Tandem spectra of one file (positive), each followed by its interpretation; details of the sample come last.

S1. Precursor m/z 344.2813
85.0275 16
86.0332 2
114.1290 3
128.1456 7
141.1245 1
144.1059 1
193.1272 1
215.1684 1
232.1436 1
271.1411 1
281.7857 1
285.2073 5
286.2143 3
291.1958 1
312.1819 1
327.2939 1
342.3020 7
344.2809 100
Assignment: Composition C19H38NO4+; not identified further. Likely class: Fatty Acyls. RT = 375 s.
Peak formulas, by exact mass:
  344.2809: precursor
  285.2073: C16H29O4+ loss of C3H9N
  128.1456: C8H18N+
  114.1290: C7H16N+
  85.0275: C4H5O2+

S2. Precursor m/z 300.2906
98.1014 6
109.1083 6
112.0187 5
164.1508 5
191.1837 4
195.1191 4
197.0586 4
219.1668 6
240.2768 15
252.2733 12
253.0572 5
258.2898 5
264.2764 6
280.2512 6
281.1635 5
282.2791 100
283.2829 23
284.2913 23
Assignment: Composition C18H38NO2+; not identified further. RT = 434 s.
Peak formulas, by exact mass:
  282.2791: C18H36NO+ loss of H2O

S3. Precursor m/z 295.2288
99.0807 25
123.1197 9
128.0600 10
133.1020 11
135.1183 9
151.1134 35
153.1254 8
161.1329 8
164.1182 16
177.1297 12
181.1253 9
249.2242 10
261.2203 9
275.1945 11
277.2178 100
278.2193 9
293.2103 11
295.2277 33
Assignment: Composition C18H31O3+; not identified further. RT = 368 s.
Peak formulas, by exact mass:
  295.2277: precursor
  277.2178: C18H29O2+ loss of H2O
  249.2242: C17H29O+ loss of CH2O2
  181.1253: C11H17O2+ loss of C7H14O
  177.1297: C12H17O+ loss of C6H14O2
  161.1329: C12H17+ loss of C6H14O3
  151.1134: C10H15O+ loss of C8H16O2
  135.1183: C10H15+ loss of C8H16O3
  133.1020: C10H13+ loss of C8H18O3
  99.0807: C6H11O+ loss of C12H20O2

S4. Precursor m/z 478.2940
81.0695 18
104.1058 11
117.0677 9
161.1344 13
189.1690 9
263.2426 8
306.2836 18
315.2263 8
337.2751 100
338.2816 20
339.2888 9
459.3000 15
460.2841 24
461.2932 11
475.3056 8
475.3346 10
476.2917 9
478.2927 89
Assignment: Composition C23H45NO7P+; not identified further. Likely class: Glycerophospholipids. RT = 431 s.
Peak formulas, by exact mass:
  478.2927: precursor
  460.2841: C23H43NO6P+ loss of H2O
  339.2888: C21H39O3+ loss of C2H6NO4P
  338.2816: C17H41NO3P+ loss of C6H4O4
  337.2751: C21H37O3+ loss of C2H8NO4P
  306.2836: C20H36NO+ loss of C3H9O6P
  161.1344: C12H17+
  104.1058: C5H14NO+
  81.0695: C6H9+

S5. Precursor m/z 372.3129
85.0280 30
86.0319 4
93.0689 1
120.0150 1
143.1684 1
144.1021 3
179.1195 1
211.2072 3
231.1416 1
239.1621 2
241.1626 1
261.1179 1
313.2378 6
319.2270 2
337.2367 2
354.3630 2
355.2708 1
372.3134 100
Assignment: Composition C21H42NO4+; not identified further. Likely class: Fatty Acyls. RT = 428 s.
Peak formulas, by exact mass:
  372.3134: precursor
  313.2378: C18H33O4+ loss of C3H9N
  211.2072: C14H27O+ loss of C7H15NO3
  144.1021: C7H14NO2+
  93.0689: C7H9+
  85.0280: C4H5O2+

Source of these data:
Sample origin: Mus musculus
Instrument: maXis
Preparation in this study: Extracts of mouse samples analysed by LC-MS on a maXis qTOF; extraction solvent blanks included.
Sample metadata: genotype: Cd8a knockout; model: MUP-uPA
Study: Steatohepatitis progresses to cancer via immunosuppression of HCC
Keywords: HCC, NAFLD, NASH
